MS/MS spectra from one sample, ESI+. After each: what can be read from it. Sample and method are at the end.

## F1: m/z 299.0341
299.034 100.0 "precursor"; 257.024 43.9 "C11H11Cl2N2O+ loss of C2H2O"; 178.041 27.9 "C10H9ClN+ loss of C3H4ClNO2"; 130.065 23.0 "C9H8N+ loss of C4H5Cl2NO2"; 258.006 6.9; 281.024 6.0 "C13H11Cl2N2O+ loss of H2O"; 95.085 5.4 "C7H11+"; 71.085 5.3 "C5H11+"; 221.047 5.2 "C11H10ClN2O+ loss of C2H3ClO"; 81.070 5.1 "C6H9+"; 143.073 4.9 "C10H9N+•"; 220.052 4.9 "C12H11ClNO+ loss of CH2ClNO"; 131.049 4.6 "C9H7O+ loss of C4H6Cl2N2O"; 83.085 4.5 "C6H11+"; 57.070 4.3 "C4H9+"; 97.101 4.2; 172.075 4.1 "C11H10NO+ loss of C2H3Cl2NO"; 148.076 4.1 "C9H10NO+ loss of C4H3Cl2NO".
Annotation?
Ion formula C13H13Cl2N2O2+; adduct and structure open. It comes off at 1.6 min.

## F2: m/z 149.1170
73.065 100.0 "C4H9O+ loss of C3H8O2"; 59.049 92.8 "C3H7O+ loss of C4H10O2"; 121.065 35.2; 103.054 25.3; 93.070 23.6; 131.049 18.9; 121.028 17.7; 105.033 12.8; 107.049 12.0; 107.085 8.9; 91.054 8.9; 122.060 8.5; 79.054 8.0 "C6H7+ loss of CH10O3"; 81.070 7.2 "C6H9+ loss of CH8O3"; 55.018 6.3 "C3H3O+ loss of C4H14O2"; 94.065 6.0; 121.101 4.5; 74.068 4.3.
What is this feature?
Likely formula C7H16O3 ([M+H]+, ion C7H17O3+). Likely class: Organooxygen compounds. It comes off at 1.5 min.

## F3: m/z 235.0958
217.085 100.0 "C13H13O3+ loss of H2O"; 235.096 83.9 "precursor"; 189.091 39.0 "C12H13O2+ loss of CH2O2"; 191.070 35.9 "C11H11O3+ loss of C2H4O"; 175.075 30.5 "C11H11O2+ loss of C2H4O2"; 161.096 19.4 "C11H13O+ loss of C2H2O3"; 207.065 15.8 "C11H11O4+ loss of C2H4"; 185.059 14.5 "C12H9O2+ loss of CH6O2"; 203.997 9.7; 174.067 8.6; 218.089 7.7; 217.050 6.8; 193.049 6.4 "C10H9O4+ loss of C3H6"; 129.070 4.1 "C10H9+ loss of C3H6O4".
Identity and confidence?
Likely formula C13H14O4 ([M+H]+, ion C13H15O4+). It comes off at 1.6 min.

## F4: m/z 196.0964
136.039 100.0 "C7H6NO2+ loss of C3H8O"; 196.096 76.7 "precursor"; 178.050 55.1; 165.088 23.5; 154.049 19.8 "C7H8NO3+ loss of C3H6"; 178.086 19.3 "C10H12NO2+ loss of H2O"; 110.060 16.2 "C6H8NO+ loss of C4H6O2"; 137.059 8.6 "C8H9O2+ loss of C2H5NO"; 113.963 5.5; 150.091 5.0 "C9H12NO+ loss of CH2O2"; 108.044 4.7 "C6H6NO+ loss of C4H8O2"; 137.043 4.5.
Best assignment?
Ion formula C10H14NO3+; adduct and structure open. It comes off at 1.4 min.

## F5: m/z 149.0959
149.096 100.0 "precursor"; 93.070 37.9 "C7H9+ loss of C3H4O"; 132.044 36.1; 121.065 29.1 "C8H9O+ loss of C2H4"; 131.085 21.2 "C10H11+ loss of H2O"; 107.085 19.9 "C8H11+ loss of C2H2O"; 103.054 19.0 "C8H7+ loss of C2H6O"; 79.054 18.3 "C6H7+ loss of C4H6O"; 105.033 18.0 "C7H5O+ loss of C3H8"; 121.101 17.3; 121.028 16.2; 131.049 15.2; 107.049 13.7 "C7H7O+ loss of C3H6"; 55.018 12.8 "C3H3O+ loss of C7H10"; 105.070 10.3 "C8H9+ loss of C2H4O"; 91.054 10.3 "C7H7+ loss of C3H6O"; 122.060 7.5; 81.070 7.2 "C6H9+ loss of C4H4O".
Identity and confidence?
Ion formula C10H13O+; adduct and structure open. It comes off at 2.7 min.

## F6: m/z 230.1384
170.117 100.0 "C9H16NO2+ loss of C2H4O2"; 88.076 49.7 "C4H10NO+ loss of C7H10O3"; 152.107 31.2 "C9H14NO+ loss of C2H6O3"; 188.128 13.6 "C9H18NO3+ loss of C2H2O"; 212.128 11.6 "C11H18NO3+ loss of H2O"; 109.101 11.0 "C8H13+ loss of C3H7NO4"; 111.044 9.8 "C6H7O2+ loss of C5H13NO2"; 57.070 9.3 "C4H9+ loss of C7H11NO4"; 153.091 8.3 "C9H13O2+ loss of C2H7NO2"; 114.055 7.3 "C5H8NO2+ loss of C6H12O2"; 171.121 5.3; 107.085 4.4 "C8H11+ loss of C3H9NO4"; 86.060 4.3 "C4H8NO+ loss of C7H12O3"; 230.140 4.2 "precursor".
Best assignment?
Ion formula C11H20NO4+; adduct and structure open. It comes off at 2.6 min.

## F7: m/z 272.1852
272.185 100.0 "precursor"; 58.065 83.3 "C3H8N+"; 123.117 21.9 "C9H15+ loss of C5H11NO4"; 140.143 8.2 "C9H18N+ loss of C5H8O4"; 81.070 5.3 "C6H9+ loss of C8H17NO4"; 115.039 5.1 "C5H7O3+ loss of C9H19NO"; 84.081 4.9 "C5H10N+ loss of C9H16O4".
Annotation?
Likely formula C14H25NO4 ([M+H]+, ion C14H26NO4+). Likely class: Fatty Acyls. It comes off at 2.4 min.
Possible structures for C14H25NO4 [M+H]+ (probability): 0.25 COC(=O)CCC(=O)OC1CC(C)(C)NC(C)(C)C1; 0.23 CC1(C)CC(OC(=O)CCCC(=O)O)CC(C)(C)N1; 0.04 CC(CC(=O)OC1CC(C)(C)NC(C)(C)C1)C(=O)O; 0.48 not listed

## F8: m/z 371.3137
147.065 100.0 "C6H11O4+"; 129.054 85.6 "C6H9O3+"; 111.044 57.6 "C6H7O2+"; 101.060 55.2 "C5H9O2+"; 71.085 24.1 "C5H11+"; 57.070 23.9 "C4H9+ from *CCCC"; 91.057 12.1; 83.049 10.0 "C5H7O+"; 97.101 8.4; 55.054 5.5 "C4H7+".
What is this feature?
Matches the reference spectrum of Di(2-ethylhexyl) adipate. Formula C22H42O4, ion [M+H]+, structure CCCCC(CC)COC(=O)CCCCC(=O)OCC(CC)CCCC. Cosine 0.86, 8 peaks. It comes off at 2.0 min.

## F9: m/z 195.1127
195.112 100.0 "precursor"; 149.107 76.7 "C9H13N2+ loss of CH2O2"; 177.102 51.5 "C10H13N2O+ loss of H2O"; 165.088 21.7; 136.039 19.7 "C7H6NO2+ loss of C3H9N"; 123.091 18.2 "C7H11N2+ loss of C3H4O2"; 178.086 17.2 "C10H12NO2+ loss of NH3"; 113.963 8.2; 150.091 4.7 "C9H12NO+ loss of CH3NO"; 150.110 4.6; 131.974 4.3; 135.044 4.1 "C8H7O2+ loss of C2H8N2"; 112.075 3.4 "C6H10NO+ loss of C4H5NO".
What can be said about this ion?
Ion formula C10H15N2O2+; adduct and structure open. It comes off at 2.6 min.
Possible structures for C10H14N2O2 [M+H]+ (probability): 0.11 3-ethyl-4-(1H-imidazol-5-ylmethyl)oxolan-2-one, CCC1C(=O)OCC1Cc1cnc[nH]1; 0.07 Laccarin, CC(O)=C1C(O)=NC2C1=NCCC2C; 0.04 3-(4,5,6,7-tetrahydro-1H-benzimidazol-2-yl)propanoic acid, O=C(O)CCc1nc2c([nH]1)CCCC2; 0.78 not listed

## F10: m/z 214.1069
172.096 100.0 "C8H14NO3+ loss of C2H2O"; 214.107 23.7 "precursor"; 151.072 21.6; 57.070 12.5 "C4H9+ loss of C6H7NO4"; 86.096 10.1 "C5H12N+ loss of C5H4O4"; 85.065 7.1 "C5H9O+ loss of C5H7NO3"; 196.096 6.2 "C10H14NO3+ loss of H2O"; 173.100 4.5; 149.940 4.0.
Annotation?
Ion formula C10H16NO4+; adduct and structure open. It comes off at 1.5 min.

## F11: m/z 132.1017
86.096 100.0 "C5H12N+ loss of CH2O2"; 105.070 12.5; 88.023 9.4; 122.019 5.8; 132.102 5.1 "precursor"; 97.009 5.0; 87.100 4.8; 88.004 4.5; 91.054 4.1.
What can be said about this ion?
Likely formula C6H13NO2 ([M+H]+, ion C6H14NO2+). Likely class: Carboxylic acids and derivatives. It comes off at 2.5 min.
Possible structures for C6H13NO2 [M+H]+ (probability): 0.49 Leucine, CC(C)CC(N)C(=O)O; 0.08 Isoleucine, CCC(C)C(N)C(=O)O; 0.03 Norleucine, CCCCC(N)C(=O)O; 0.40 not listed

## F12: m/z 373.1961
327.191 100.0 "C16H27N2O5+ loss of CH2O2"; 355.185 31.2 "C17H27N2O6+ loss of H2O"; 373.197 16.7 "precursor"; 246.134 12.7 "C11H20NO5+ loss of C6H9NO2"; 328.193 10.9; 84.081 10.3 "C5H10N+"; 345.200 10.2; 147.065 7.0 "C6H11O4+"; 129.055 6.4 "C6H9O3+"; 225.160 5.9 "C12H21N2O2+ loss of C5H8O5"; 356.188 5.6; 86.060 5.1 "C4H8NO+"; 101.060 5.0 "C5H9O2+"; 179.154 4.9 "C11H19N2+ loss of C6H10O7".
What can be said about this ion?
Likely formula C17H28N2O7 ([M+H]+, ion C17H29N2O7+). It comes off at 2.5 min.

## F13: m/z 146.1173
86.096 100.0 "C5H12N+ loss of C2H4O2"; 104.107 56.7 "C5H14NO+ loss of C2H2O"; 128.107 44.7 "C7H14NO+ loss of H2O"; 69.070 37.0 "C5H9+ loss of C2H7NO2"; 72.044 32.9 "C3H6NO+ loss of C4H10O"; 118.065 23.6; 146.117 20.6 "precursor"; 123.020 19.7; 114.015 18.3; 60.045 16.6 "C2H6NO+ loss of C5H10O"; 87.080 14.9 "C5H11O+ loss of C2H5NO"; 56.965 9.3; 91.054 9.2; 119.085 7.2; 100.112 6.7 "C6H14N+ loss of CH2O2"; 124.015 6.1; 107.049 5.0; 119.049 4.4.
Best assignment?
Ion formula C7H16NO2+; adduct and structure open. May be an in-source fragment. It comes off at 2.6 min.

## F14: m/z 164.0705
164.070 100.0 "precursor"; 104.049 35.4 "C7H6N+ loss of C2H4O2"; 134.060 12.7 "C8H8NO+ loss of CH2O"; 147.044 10.6 "C9H7O2+ loss of NH3"; 139.982 8.9; 140.029 8.2; 136.075 8.2 "C8H10NO+ loss of CO"; 140.982 6.7; 91.054 5.9 "C7H7+ loss of C2H3NO2"; 119.085 5.9; 131.049 5.9; 141.978 5.3; 117.070 4.6; 105.070 4.6 "C8H9+ loss of CHNO2"; 100.024 4.1; 116.966 4.1; 93.070 3.7 "C7H9+ loss of C2HNO2"; 79.054 3.6 "C6H7+ loss of C3H3NO2".
Identity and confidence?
Ion formula C9H10NO2+; adduct and structure open. It comes off at 2.7 min.

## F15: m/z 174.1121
114.091 100.0 "C6H12NO+ loss of C2H4O2"; 109.101 73.7; 67.054 55.1 "C5H7+ loss of C3H9NO3"; 146.060 41.6; 86.096 28.1 "C5H12N+ loss of C3H4O3"; 132.102 27.4 "C6H14NO2+ loss of C2H2O"; 110.104 16.0; 72.044 15.1 "C3H6NO+ loss of C5H10O2"; 128.107 13.7 "C7H14NO+ loss of CH2O2"; 83.085 12.6 "C6H11+ loss of C2H5NO3"; 81.070 12.3 "C6H9+ loss of C2H7NO3"; 72.081 11.2 "C4H10N+ loss of C4H6O3"; 111.080 8.5 "C7H11O+ loss of CH5NO2"; 119.085 8.0; 57.070 7.8 "C4H9+ loss of C4H7NO3"; 95.086 6.9 "C7H11+ loss of CH5NO3"; 91.054 6.9 "C7H7+ loss of CH9NO3"; 55.054 6.9 "C4H7+ loss of C4H9NO3".
Annotation?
Likely formula C8H15NO3 ([M+H]+, ion C8H16NO3+). It comes off at 1.5 min.

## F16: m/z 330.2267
116.107 100.0 "C6H14NO+"; 330.227 42.4 "precursor"; 123.117 26.3 "C9H15+"; 76.076 10.6 "C3H10NO+"; 81.070 6.9 "C6H9+"; 115.039 5.0 "C5H7O3+"; 84.081 4.7 "C5H10N+"; 142.122 4.5 "C8H16NO+ loss of C9H16O4".
Which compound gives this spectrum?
Likely formula C17H31NO5 ([M+H]+, ion C17H32NO5+). Likely class: Fatty Acyls. It comes off at 2.7 min.
Possible structures for C17H31NO5 [M+H]+ (probability): 0.09 COCCN1C(C)(C)CC(OC(=O)CCCC(=O)O)CC1(C)C (in silico); 0.06 COCCN1C(C)(C)CC(OC(=O)CCC(=O)OC)CC1(C)C (in silico); 0.85 not listed

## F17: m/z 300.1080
120.044 100.0 "C7H6NO+ loss of C6H12O6"; 138.055 81.5 "C7H8NO2+ loss of C6H10O5"; 85.028 53.6 "C4H5O2+"; 198.055 41.7 "C12H8NO2+ loss of CH10O5"; 264.086 29.0 "C13H14NO5+ loss of 2 H2O"; 127.039 16.7 "C6H7O3+ loss of C7H11NO4"; 145.049 14.0 "C6H9O4+ loss of C7H9NO3"; 259.059 13.9; 162.055 13.6 "C9H8NO2+ loss of C4H10O5"; 69.033 10.0 "C4H5O+"; 97.028 9.5 "C5H5O2+"; 95.086 9.2 "C7H11+"; 81.070 9.0 "C6H9+"; 216.065 8.9 "C12H10NO3+ loss of CH8O4"; 228.065 8.9 "C13H10NO3+ loss of H8O4"; 132.044 7.6 "C8H6NO+ loss of C5H12O6"; 57.070 7.5 "C4H9+"; 193.138 7.3.
What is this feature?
Likely formula C13H17NO7 ([M+H]+, ion C13H18NO7+). It comes off at 2.5 min.
Possible structures for C13H17NO7 [M+H]+ (probability): 0.38 O=C(O)c1ccccc1NC1OC(CO)C(O)C(O)C1O; 0.15 anthraniloyl-O-glucose, Nc1ccccc1C(=O)OC1OC(CO)C(O)C(O)C1O; 0.47 not listed

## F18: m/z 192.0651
174.055 100.0 "C10H8NO2+ loss of H2O"; 192.066 94.0 "precursor"; 146.060 30.8 "C9H8NO+ loss of CH2O2"; 167.977 16.4; 151.039 11.2 "C8H7O3+ loss of C2H3N"; 168.977 9.2; 139.982 8.7; 116.966 6.8; 175.058 5.6; 169.973 4.6; 128.019 4.1.
What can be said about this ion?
Ion formula C10H10NO3+; adduct and structure open. It comes off at 1.5 min.

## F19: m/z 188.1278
146.117 100.0 "C7H16NO2+ loss of C2H2O"; 128.107 97.4 "C7H14NO+ loss of C2H4O2"; 86.096 70.8 "C5H12N+ loss of C4H6O3"; 72.044 28.8 "C3H6NO+ loss of C6H12O2"; 69.070 12.9 "C5H9+ loss of C4H9NO3"; 60.045 10.8 "C2H6NO+ loss of C7H12O2"; 188.128 5.9 "precursor"; 104.107 4.9 "C5H14NO+ loss of C4H4O2"; 147.121 4.4; 129.110 4.1.
Best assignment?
Ion formula C9H18NO3+; adduct and structure open. Likely class: Carboxylic acids and derivatives. May be an in-source fragment. It comes off at 2.6 min.

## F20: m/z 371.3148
147.065 100.0 "C6H11O4+"; 129.054 90.9 "C6H9O3+"; 101.060 69.1 "C5H9O2+"; 111.044 55.5 "C6H7O2+"; 71.085 28.0 "C5H11+"; 57.070 22.9 "C4H9+ from *CCCC"; 55.054 10.4 "C4H7+"; 83.049 9.0 "C5H7O+"; 97.101 5.4; 91.057 5.2.
What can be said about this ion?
[M+H]+ of Di(2-ethylhexyl) adipate (C22H42O4); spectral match. CCCCC(CC)COC(=O)CCCCC(=O)OCC(CC)CCCC. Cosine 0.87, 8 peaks. It comes off at 1.4 min.

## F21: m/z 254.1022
218.081 100.0 "C12H12NO3+ loss of 2 H2O"; 190.086 37.6 "C11H12NO2+ loss of CH2O2 + H2O"; 254.101 24.0 "precursor"; 212.127 21.4; 95.085 21.1 "C7H11+ loss of C5H5NO5"; 198.112 15.5 "C10H16NO3+ loss of C2O2"; 90.976 14.4; 185.029 14.3; 57.070 14.1 "C4H9+ loss of C8H7NO5"; 81.070 14.0 "C6H9+ loss of C6H7NO5"; 109.101 13.4 "C8H13+ loss of C4H3NO5"; 83.085 12.0 "C6H11+ loss of C6H5NO5"; 69.070 10.9 "C5H9+ loss of C7H7NO5"; 231.032 10.3; 97.101 10.0 "C7H13+ loss of C5H3NO5"; 172.075 8.9 "C11H10NO+ loss of CH6O4"; 67.054 8.5 "C5H7+ loss of C7H9NO5"; 116.966 8.3.
What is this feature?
Ion formula C12H16NO5+; adduct and structure open. It comes off at 2.1 min.
Possible structures for C12H15NO5 [M+H]+ (probability): 0.12 O=Cc1ccc2n1CC1(CC(O)C(O)CO1)OC2; 0.88 not listed

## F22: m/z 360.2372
360.237 100.0 "precursor"; 146.117 92.3 "C7H16NO2+"; 102.091 54.7 "C5H12NO+"; 123.117 34.2 "C9H15+"; 159.065 22.4 "C7H11O4+"; 139.073 16.9; 106.086 12.0 "C4H12NO2+"; 211.093 9.4; 62.060 9.3 "C2H8NO+"; 81.070 9.0 "C6H9+"; 181.083 8.7; 260.149 8.4 "C12H22NO5+ loss of C6H12O"; 130.065 5.7 "C9H8N+"; 84.081 5.4 "C5H10N+"; 115.039 5.4 "C5H7O3+"; 190.086 5.3 "C11H12NO2+ loss of C7H22O4"; 278.050 4.8; 220.118 4.8 "C9H18NO5+ loss of C9H16O".
Best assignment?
Likely formula C18H33NO6 ([M+H]+, ion C18H34NO6+). It comes off at 2.7 min.
Possible structures for C18H33NO6 [M+H]+ (probability): 0.04 COC(=O)CCC(=O)OC1CC(C)(C)N(OCC(C)(C)O)C(C)(C)C1; 0.03 CC(C)(O)CON1C(C)(C)CC(OC(=O)CCCC(=O)O)CC1(C)C; 0.03 CC1(C)CC(O)CC(C)(C)N1CCOCCOC(=O)CCCC(=O)O (in silico); 0.90 not listed

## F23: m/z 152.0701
110.060 100.0 "C6H8NO+ loss of C2H2O"; 152.070 17.4 "precursor"; 79.054 9.7 "C6H7+ loss of C2H3NO2"; 135.080 8.9; 111.968 8.6; 107.085 8.6; 111.080 8.5; 83.049 8.3 "C5H7O+ loss of C3H3NO"; 93.070 8.2 "C7H9+ loss of CHNO2"; 111.044 7.7 "C6H7O2+ loss of C2H3N"; 135.044 6.5 "C8H7O2+ loss of NH3"; 107.049 6.3 "C7H7O+ loss of CH3NO"; 129.979 5.7; 125.096 5.7; 81.070 5.3 "C6H9+ loss of C2HNO2"; 125.059 4.7 "C7H9O2+ loss of HCN"; 67.054 4.6 "C5H7+ loss of C3H3NO2"; 97.028 4.4 "C5H5O2+ loss of C3H5N".
What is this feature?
Likely formula C8H9NO2 ([M+H]+, ion C8H10NO2+). It comes off at 1.9 min.
Possible structures for C8H9NO2 [M+H]+ (probability): 0.35 Acetaminophen, CC(=O)Nc1ccc(O)cc1; 0.04 3-Acetamidophenol, CC(=O)Nc1cccc(O)c1; 0.61 not listed

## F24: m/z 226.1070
180.102 100.0 "C10H14NO2+ loss of CH2O2"; 208.096 51.3 "C11H14NO3+ loss of H2O"; 167.070 45.6 "C9H11O3+ loss of C2H5NO"; 108.044 33.7 "C6H6NO+ loss of C5H10O3"; 101.060 26.3 "C5H9O2+ loss of C6H7NO2"; 150.091 22.5 "C9H12NO+ loss of C2H4O3"; 85.065 14.0 "C5H9O+ loss of C6H7NO3"; 80.049 13.4 "C5H6N+ loss of C6H10O4"; 165.088 13.0; 122.060 11.6 "C7H8NO+ loss of C4H8O3"; 162.091 9.8 "C10H12NO+ loss of CH2O2 + H2O"; 120.081 9.4 "C8H10N+ loss of C3H6O4"; 55.054 9.3 "C4H7+ loss of C7H9NO4"; 184.097 8.9 "C9H14NO3+ loss of C2H2O"; 191.106 8.9; 209.117 8.9; 149.096 7.5 "C10H13O+ loss of CH3NO3"; 83.049 6.4 "C5H7O+ loss of C6H9NO3".
Which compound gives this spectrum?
Likely formula C11H15NO4 ([M+H]+, ion C11H16NO4+). It comes off at 2.7 min.
Possible structures for C11H15NO4 [M+H]+ (probability): 0.11 5-[2-formyl-5-(hydroxymethyl)pyrrol-1-yl]pentanoic acid, O=Cc1ccc(CO)n1CCCCC(=O)O (in silico); 0.89 not listed

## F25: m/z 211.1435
211.144 100.0 "precursor"; 70.065 46.5 "C4H8N+ loss of C7H11NO2"; 57.070 28.7 "C4H9+ loss of C7H10N2O2"; 170.081 9.5; 183.149 7.9 "C10H19N2O+ loss of CO"; 114.091 4.8 "C6H12NO+ loss of C5H7NO"; 85.065 4.7 "C5H9O+ loss of C6H10N2O"; 86.096 4.6 "C5H12N+ loss of C6H7NO2"; 128.034 3.9; 165.054 3.3; 193.049 2.5; 166.122 2.5 "C10H16NO+ loss of CH3NO"; 138.128 2.5 "C9H16N+ loss of C2H3NO2"; 194.117 2.0 "C11H16NO2+ loss of NH3".
Identity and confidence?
Likely formula C11H18N2O2 ([M+H]+, ion C11H19N2O2+). Likely class: Carboxylic acids and derivatives. It comes off at 2.7 min.
Possible structures for C11H18N2O2 [M+H]+ (probability): 0.29 Cyclo(proline-leucine), CC(C)CC1NC(=O)C2CCCN2C1=O; 0.04 CC(C)CC1C(=O)NC2CCCN2C1=O; 0.67 not listed

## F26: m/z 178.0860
94.065 100.0 "C6H8N+ loss of C4H4O2"; 120.044 31.4 "C7H6NO+ loss of C3H6O"; 136.075 21.6 "C8H10NO+ loss of C2H2O"; 138.055 19.6 "C7H8NO2+ loss of C3H4"; 162.054 16.0 "C9H8NO2+ loss of CH4"; 57.070 7.3 "C4H9+ loss of C6H3NO2"; 161.079 5.6.
Annotation?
Likely formula C10H11NO2 ([M+H]+, ion C10H12NO2+). It comes off at 1.9 min.
Possible structures for C10H11NO2 [M+H]+ (probability): 0.30 CC(=O)C=C(O)Nc1ccccc1; 0.19 N-(4-acetylphenyl)acetamide, CC(=O)Nc1ccc(C(C)=O)cc1; 0.03 4-(4-aminophenyl)-4-hydroxybut-3-en-2-one, CC(=O)C=C(O)c1ccc(N)cc1; 0.48 not listed

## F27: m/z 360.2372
116.107 100.0 "C6H14NO+"; 360.237 44.5 "precursor"; 123.117 24.3 "C9H15+"; 216.123 15.6 "C10H18NO4+ loss of C8H16O2"; 76.076 8.9 "C3H10NO+"; 81.070 8.1 "C6H9+"; 84.081 6.1 "C5H10N+"; 145.049 5.8 "C6H9O4+"; 142.122 4.2 "C8H16NO+".
Identity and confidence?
Likely formula C18H33NO6 ([M+H]+, ion C18H34NO6+). It comes off at 2.2 min.

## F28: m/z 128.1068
86.096 100.0 "C5H12N+ loss of C2H2O"; 128.107 28.3 "precursor"; 69.070 17.2 "C5H9+ loss of C2H5NO"; 82.065 7.6 "C5H8N+ loss of C2H6O"; 83.085 5.6 "C6H11+ loss of CH3NO"; 55.054 4.9 "C4H7+ loss of C3H7NO"; 60.045 4.9 "C2H6NO+ loss of C5H8".
What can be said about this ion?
Ion formula C7H14NO+; adduct and structure open. It comes off at 2.3 min.
Possible structures (probability): 0.24 3-Amino-5-methylhexanoic acid, CC(C)CC(N)CC(=O)O as [M+H-H2O]+; 0.05 4-butylazetidin-2-one, CCCCC1CC(=O)N1 as [M+H]+; 0.04 3-Amino-4-methylhexanoic acid, CCC(C)C(N)CC(=O)O as [M+H-H2O]+; 0.03 4-(2-methylpropyl)azetidin-2-one, CC(C)CC1CC(=O)N1 as [M+H]+; 0.64 not listed

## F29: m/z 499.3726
116.107 100.0 "C6H14NO+"; 499.373 85.3 "precursor"; 102.091 78.4 "C5H12NO+"; 123.117 15.3 "C9H15+"; 84.080 9.6 "C5H10N+"; 302.196 6.7 "C15H28NO5+ loss of C12H23NO"; 128.107 6.0 "C7H14NO+"; 142.122 6.0 "C8H16NO+"; 184.169 5.6 "C11H22NO+".
Best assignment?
Likely formula C27H50N2O6 ([M+H]+, ion C27H51N2O6+). It comes off at 2.4 min.

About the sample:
Source: Alternaria
Acquired on: Q Exactive
Preparation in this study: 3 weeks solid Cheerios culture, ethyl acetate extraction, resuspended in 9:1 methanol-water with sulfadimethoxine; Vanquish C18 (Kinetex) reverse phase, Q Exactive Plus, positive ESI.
Time: 3 weeks
Method: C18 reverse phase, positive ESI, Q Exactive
Material: fungal culture extract
Extract: ethyl acetate
Title: Chemical and Genetic Fungal Diversity
